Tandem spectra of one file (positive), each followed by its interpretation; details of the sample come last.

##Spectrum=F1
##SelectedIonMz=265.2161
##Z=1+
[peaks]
(81.0705; 7) [C6H9+]
(95.0861; 10) [C7H11+]
(109.1017; 8) [C8H13+]
(111.0445; 8) [C6H7O2+]
(121.1015; 5) [C9H13+]
(125.0600; 7) [C7H9O2+]
(129.0548; 5)
(153.0910; 5) [C9H13O2+]
(247.2057; 5) [C17H27O+ (loss of H2O)]
(265.2163; 100) [precursor]
END
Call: Composition C17H29O2+; not identified further. Retention 12.9 min.

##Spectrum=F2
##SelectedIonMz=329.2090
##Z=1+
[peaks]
(81.0705; 2) [C6H9+]
(83.0861; 2) [C6H11+]
(95.0860; 2) [C7H11+]
(145.1013; 2) [C11H13+]
(157.1012; 1) [C12H13+]
(159.1169; 2) [C12H15+]
(297.1843; 2) [C18H26NaO2+ (loss of CH4O)]
(303.3455; 2)
(311.1997; 2) [C19H28NaO2+ (loss of H2O)]
(329.2096; 100) [precursor]
END
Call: Composition C19H30NaO3+; not identified further. Another ion of the same compound would help confirm this. Retention 12.8 min.

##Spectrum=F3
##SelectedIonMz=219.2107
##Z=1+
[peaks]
(81.0705; 6) [C6H9+]
(93.0704; 9) [C7H9+]
(95.0861; 8) [C7H11+]
(107.0860; 11) [C8H11+]
(109.1016; 5) [C8H13+]
(121.1015; 20) [C9H13+ (loss of C7H14)]
(135.1170; 25) [C10H15+ (loss of C6H12)]
(149.1326; 18) [C11H17+ (loss of C5H10)]
(163.1482; 13) [C12H19+ (loss of C4H8)]
(219.2109; 100) [precursor]
END
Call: Composition C16H27+; not identified further. Retention 12.8 min.

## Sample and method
Listed for the study as a whole: Synechococcus, environmental samples
Instrument: Orbitrap QExactive HF
Preparation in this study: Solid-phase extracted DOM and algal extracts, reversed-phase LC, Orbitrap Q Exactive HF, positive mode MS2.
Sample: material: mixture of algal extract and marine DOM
Project: DOM Interlab-LCMS 2021 - lab15
Keywords: DOM, Interlab Study
